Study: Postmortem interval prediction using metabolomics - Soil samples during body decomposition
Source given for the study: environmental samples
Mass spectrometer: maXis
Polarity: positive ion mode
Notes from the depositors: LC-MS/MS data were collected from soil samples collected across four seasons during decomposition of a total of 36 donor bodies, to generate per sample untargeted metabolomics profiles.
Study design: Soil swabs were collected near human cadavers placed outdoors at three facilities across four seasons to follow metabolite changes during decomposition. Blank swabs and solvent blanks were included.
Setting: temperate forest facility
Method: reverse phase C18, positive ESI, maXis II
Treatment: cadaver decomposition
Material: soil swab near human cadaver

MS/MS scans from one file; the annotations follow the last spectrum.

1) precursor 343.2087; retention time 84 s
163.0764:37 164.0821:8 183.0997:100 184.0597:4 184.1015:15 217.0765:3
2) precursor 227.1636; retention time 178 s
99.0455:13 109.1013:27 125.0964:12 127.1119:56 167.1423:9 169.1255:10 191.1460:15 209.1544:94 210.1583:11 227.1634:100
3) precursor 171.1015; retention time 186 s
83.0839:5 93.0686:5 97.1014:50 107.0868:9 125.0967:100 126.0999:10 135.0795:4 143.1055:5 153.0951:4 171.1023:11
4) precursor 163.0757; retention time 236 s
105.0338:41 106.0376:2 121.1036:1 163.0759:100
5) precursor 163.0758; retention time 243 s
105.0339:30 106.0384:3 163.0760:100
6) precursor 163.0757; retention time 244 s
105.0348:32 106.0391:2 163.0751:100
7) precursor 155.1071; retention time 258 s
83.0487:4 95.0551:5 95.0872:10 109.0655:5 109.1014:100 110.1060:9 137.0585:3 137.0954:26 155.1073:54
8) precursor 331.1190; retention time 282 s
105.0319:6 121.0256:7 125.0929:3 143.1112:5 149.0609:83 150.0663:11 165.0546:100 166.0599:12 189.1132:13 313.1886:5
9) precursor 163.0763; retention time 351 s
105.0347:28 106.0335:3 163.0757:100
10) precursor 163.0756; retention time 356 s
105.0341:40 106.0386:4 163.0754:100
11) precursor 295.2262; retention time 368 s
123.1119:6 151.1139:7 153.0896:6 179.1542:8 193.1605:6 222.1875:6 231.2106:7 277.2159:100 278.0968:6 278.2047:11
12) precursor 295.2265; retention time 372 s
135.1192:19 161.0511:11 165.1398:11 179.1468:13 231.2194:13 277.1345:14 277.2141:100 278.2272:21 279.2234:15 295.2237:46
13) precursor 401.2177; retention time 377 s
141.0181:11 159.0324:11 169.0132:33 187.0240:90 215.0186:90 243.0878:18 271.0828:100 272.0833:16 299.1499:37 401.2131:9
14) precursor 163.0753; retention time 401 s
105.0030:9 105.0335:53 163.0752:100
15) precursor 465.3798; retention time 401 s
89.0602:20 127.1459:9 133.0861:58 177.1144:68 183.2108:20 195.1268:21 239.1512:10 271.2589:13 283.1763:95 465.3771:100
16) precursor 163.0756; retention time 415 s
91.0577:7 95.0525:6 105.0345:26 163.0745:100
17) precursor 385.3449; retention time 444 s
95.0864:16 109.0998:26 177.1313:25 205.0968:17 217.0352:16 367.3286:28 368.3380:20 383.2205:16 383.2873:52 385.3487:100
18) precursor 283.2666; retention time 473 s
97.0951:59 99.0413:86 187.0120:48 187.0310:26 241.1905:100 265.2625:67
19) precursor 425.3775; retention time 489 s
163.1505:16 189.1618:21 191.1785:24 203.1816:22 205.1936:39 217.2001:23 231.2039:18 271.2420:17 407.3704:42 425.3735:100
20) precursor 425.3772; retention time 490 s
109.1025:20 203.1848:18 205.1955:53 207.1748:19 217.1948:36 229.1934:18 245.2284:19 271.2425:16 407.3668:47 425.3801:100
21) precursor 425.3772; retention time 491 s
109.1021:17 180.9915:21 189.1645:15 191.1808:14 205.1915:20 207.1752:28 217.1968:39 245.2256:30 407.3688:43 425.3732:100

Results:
1 (343.2087): The ion is C16H32NaO6+.
Peak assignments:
- m/z 163.0764 C10H11O2+
2 (227.1636): Likely formula C13H22O3 ([M+H]+, ion C13H23O3+).
Peak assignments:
- m/z 227.1634 C13H23O3+ precursor
- m/z 209.1544 C13H21O2+ (H2O lost)
- m/z 167.1423 C11H19O+ (C2H4O2 lost)
- m/z 127.1119 C8H15O+
- m/z 125.0964 C8H13O+
- m/z 109.1013 C8H13+
- m/z 99.0455 C5H7O2+
3 (171.1015): The ion is C9H15O3+.
Peak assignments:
- m/z 171.1023 C9H15O3+ precursor
- m/z 143.1055 C8H15O2+ (CO lost)
- m/z 135.0795 C9H11O+ (2 H2O lost)
- m/z 125.0967 C8H13O+ (CH2O2 lost)
- m/z 107.0868 C8H11+ (CH2O2 + H2O lost)
- m/z 97.1014 C7H13+ (C2H2O3 lost)
- m/z 93.0686 C7H9+ (C2H6O3 lost)
- m/z 83.0839 C6H11+ (C3H4O3 lost)
4 (163.0757): The ion is C10H11O2+. May be an in-source fragment.
Peak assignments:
- m/z 163.0759 C10H11O2+ precursor
- m/z 105.0338 C7H5O+ (C3H6O lost)
5 (163.0758): The ion is C10H11O2+. May be an in-source fragment.
Peak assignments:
- m/z 163.0760 C10H11O2+ precursor
- m/z 105.0339 C7H5O+ (C3H6O lost)
6 (163.0757): The ion is C10H11O2+.
Peak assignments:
- m/z 163.0751 C10H11O2+ precursor
- m/z 105.0348 C7H5O+ (C3H6O lost)
Ranked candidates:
- Allyl benzoate, C=CCOC(=O)c1ccccc1 as [M+H]+ (0.23)
- Benzoylacetone, CC(=O)CC(=O)c1ccccc1 as [M+H]+ (0.11)
- 3-hydroxypropyl benzoate, O=C(OCCCO)c1ccccc1 as [M+H-H2O]+ (0.06)
- none of these (0.60)
7 (155.1071): Likely formula C9H14O2 ([M+H]+, ion C9H15O2+).
Peak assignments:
- m/z 155.1073 C9H15O2+ precursor
- m/z 137.0954 C9H13O+ (H2O lost)
- m/z 109.1014 C8H13+ (CH2O2 lost)
- m/z 109.0655 C7H9O+ (C2H6O lost)
- m/z 95.0872 C7H11+ (C2H4O2 lost)
Ranked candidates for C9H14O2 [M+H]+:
- 2-nonen-4-olide, CCCCCC1C=CC(=O)O1 (0.43)
- 2-butan-2-yl-2,3-dihydropyran-6-one, CCC(C)C1CC=CC(=O)O1 (0.05)
- 2-butyl-3-methyl-2H-furan-5-one, CCCCC1OC(=O)C=C1C (0.03)
- none of these (0.49)
8 (331.1190): Likely formula C18H18O6 ([M+H]+, ion C18H19O6+).
Peak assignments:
- m/z 165.0546 C9H9O3+
- m/z 149.0609 C9H9O2+
- m/z 105.0319 C7H5O+
Ranked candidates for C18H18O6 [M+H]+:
- O=C(OCCOCCOC(=O)c1ccc(O)cc1)c1ccccc1 (in silico) (0.15)
- O=C(OCCOCCOC(=O)c1ccccc1O)c1ccccc1 (in silico) (0.03)
- none of these (0.82)
9 (163.0763): The ion is C10H11O2+.
Peak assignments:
- m/z 163.0757 C10H11O2+ precursor
- m/z 105.0347 C7H5O+ (C3H6O lost)
Ranked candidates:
- Allyl benzoate, C=CCOC(=O)c1ccccc1 as [M+H]+ (0.21)
- Benzoylacetone, CC(=O)CC(=O)c1ccccc1 as [M+H]+ (0.11)
- 3-hydroxypropyl benzoate, O=C(OCCCO)c1ccccc1 as [M+H-H2O]+ (0.06)
- none of these (0.62)
10 (163.0756): The ion is C10H11O2+. May be an in-source fragment.
Peak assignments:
- m/z 163.0754 C10H11O2+ precursor
- m/z 105.0341 C7H5O+ (C3H6O lost)
11 (295.2262): The ion is C18H31O3+. Class: Fatty Acyls.
Peak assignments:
- m/z 277.2159 C18H29O2+ (H2O lost)
- m/z 231.2106 C17H27+ (CH2O2 + H2O lost)
- m/z 193.1605 C13H21O+
- m/z 153.0896 C9H13O2+
12 (295.2265): The ion is C18H31O3+.
Peak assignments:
- m/z 295.2237 C18H31O3+ precursor
- m/z 277.2141 C18H29O2+ (H2O lost)
13 (401.2177): Likely formula C20H32O8 ([M+H]+, ion C20H33O8+). Class: Carboxylic acids and derivatives.
Peak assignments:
- m/z 401.2131 C20H33O8+ precursor
- m/z 299.1499 C15H23O6+
- m/z 271.0828 C12H15O7+
- m/z 243.0878 C11H15O6+
- m/z 215.0186 C8H7O7+
- m/z 187.0240 C7H7O6+
- m/z 169.0132 C7H5O5+
- m/z 141.0181 C6H5O4+
14 (163.0753): The ion is C10H11O2+. May be an in-source fragment.
Peak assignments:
- m/z 163.0752 C10H11O2+ precursor
- m/z 105.0335 C7H5O+ (C3H6O lost)
15 (465.3798): Likely formula C25H52O7 ([M+H]+, ion C25H53O7+).
Peak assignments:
- m/z 465.3771 C25H53O7+ precursor
- m/z 283.1763 C12H27O7+
- m/z 239.1512 C10H23O6+
- m/z 183.2108 C13H27+
Ranked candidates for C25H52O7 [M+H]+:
- CCCCCCCCCCCCCOCCOCCOCCOCCOCCOCCO (0.34)
- CC(C)CCCCCCCCCCOCCOCCOCCOCCOCCOCCO (0.13)
- none of these (0.53)
16 (163.0756): The ion is C10H11O2+.
Peak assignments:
- m/z 163.0745 C10H11O2+ precursor
- m/z 105.0345 C7H5O+ (C3H6O lost)
Ranked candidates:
- Allyl benzoate, C=CCOC(=O)c1ccccc1 as [M+H]+ (0.29)
- Benzoylacetone, CC(=O)CC(=O)c1ccccc1 as [M+H]+ (0.24)
- 3-hydroxypropyl benzoate, O=C(OCCCO)c1ccccc1 as [M+H-H2O]+ (0.04)
- cyclopropyl benzoate, O=C(OC1CC1)c1ccccc1 as [M+H]+ (0.03)
- none of these (0.40)
17 (385.3449): No annotation.
18 (283.2666): Unknown.
19 (425.3775): The ion is C30H49O+. Class: Prenol lipids.
Peak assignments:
- m/z 425.3735 C30H49O+ precursor
- m/z 407.3704 C30H47+ (H2O lost)
- m/z 271.2420 C20H31+
- m/z 205.1936 C15H25+
- m/z 203.1816 C15H23+
- m/z 191.1785 C14H23+
- m/z 189.1618 C14H21+
Ranked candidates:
- Protopanaxadiol, CC(C)=CCCC(C)(O)C1CCC2(C)C1C(O)CC1C3(C)CCC(O)C(C)(C)C3CCC12C as [M+H-2H2O]+ (0.17)
- Uvaol, CC1CCC2(CO)CCC3(C)C(=CCC4C5(C)CCC(O)C(C)(C)C5CCC43C)C2C1C as [M+H-H2O]+ (0.03)
- none of these (0.80)
20 (425.3772): The ion is C30H49O+.
Peak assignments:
- m/z 425.3801 C30H49O+ precursor
- m/z 407.3668 C30H47+ (H2O lost)
- m/z 271.2425 C20H31+
- m/z 245.2284 C18H29+
- m/z 229.1934 C17H25+
- m/z 217.1948 C16H25+
- m/z 207.1748 C14H23O+
- m/z 205.1955 C15H25+
- m/z 109.1025 C8H13+
Ranked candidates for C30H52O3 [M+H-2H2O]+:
- Protopanaxadiol, CC(C)=CCCC(C)(O)C1CCC2(C)C1C(O)CC1C3(C)CCC(O)C(C)(C)C3CCC12C (0.30)
- none of these (0.70)
21 (425.3772): The ion is C30H49O+. Class: Prenol lipids.
Peak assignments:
- m/z 425.3732 C30H49O+ precursor
- m/z 407.3688 C30H47+ (H2O lost)
- m/z 245.2256 C18H29+
- m/z 217.1968 C16H25+
- m/z 207.1752 C14H23O+
- m/z 191.1808 C14H23+
- m/z 189.1645 C14H21+
- m/z 109.1021 C8H13+
